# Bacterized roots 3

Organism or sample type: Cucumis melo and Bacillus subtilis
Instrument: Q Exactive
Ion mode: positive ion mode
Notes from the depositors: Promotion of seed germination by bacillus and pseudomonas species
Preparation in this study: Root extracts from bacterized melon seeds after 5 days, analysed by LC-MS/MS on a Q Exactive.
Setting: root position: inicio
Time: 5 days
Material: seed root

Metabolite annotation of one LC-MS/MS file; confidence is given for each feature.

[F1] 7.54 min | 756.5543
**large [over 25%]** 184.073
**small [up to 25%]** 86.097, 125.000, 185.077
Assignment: C42H79NO8P+; most likely C42H78NO8P as [M+H]+. No structure assigned. Likely class: Glycerophospholipids.
Peaks: m/z 86.097 C5H12N+ | m/z 125.000 C2H6O4P+ | m/z 184.073 C5H15NO4P+

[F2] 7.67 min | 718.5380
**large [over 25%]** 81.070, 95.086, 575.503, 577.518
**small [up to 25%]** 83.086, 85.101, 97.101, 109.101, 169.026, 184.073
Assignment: Precursor ion composition C39H77NO8P+; no structure assigned.
Peaks: m/z 81.070 C6H9+ | m/z 83.086 C6H11+ | m/z 85.101 C6H13+ | m/z 95.086 C7H11+ | m/z 97.101 C7H13+ | m/z 109.101 C8H13+ | m/z 169.026 C4H10O5P+ | m/z 184.073 C5H15NO4P+ | m/z 575.503 C37H67O4+ loss of C2H10NO4P | m/z 577.518 C37H69O4+ loss of C2H8NO4P

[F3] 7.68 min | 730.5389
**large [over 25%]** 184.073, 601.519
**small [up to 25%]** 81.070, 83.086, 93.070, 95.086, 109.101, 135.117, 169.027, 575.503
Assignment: Ion formula C40H77NO8P+; adduct and structure open. Likely class: Glycerophospholipids.
Peaks: m/z 81.070 C6H9+ | m/z 83.086 C6H11+ | m/z 93.070 C7H9+ | m/z 95.086 C7H11+ | m/z 109.101 C8H13+ | m/z 135.117 C10H15+ | m/z 169.027 C4H10O5P+ | m/z 184.073 C5H15NO4P+ | m/z 575.503 C37H67O4+ loss of C3H10NO4P | m/z 601.519 C39H69O4+ loss of CH8NO4P

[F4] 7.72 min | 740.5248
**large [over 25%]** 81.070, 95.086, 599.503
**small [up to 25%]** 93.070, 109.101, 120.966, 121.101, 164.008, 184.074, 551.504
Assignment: Ion formula C41H75NO8P+; adduct and structure open. Likely class: Glycerophospholipids.
Peaks: m/z 81.070 C6H9+ | m/z 93.070 C7H9+ | m/z 95.086 C7H11+ | m/z 109.101 C8H13+ | m/z 121.101 C9H13+ | m/z 184.074 C5H15NO4P+ | m/z 551.504 C35H67O4+ loss of C6H8NO4P | m/z 599.503 C39H67O4+ loss of C2H8NO4P
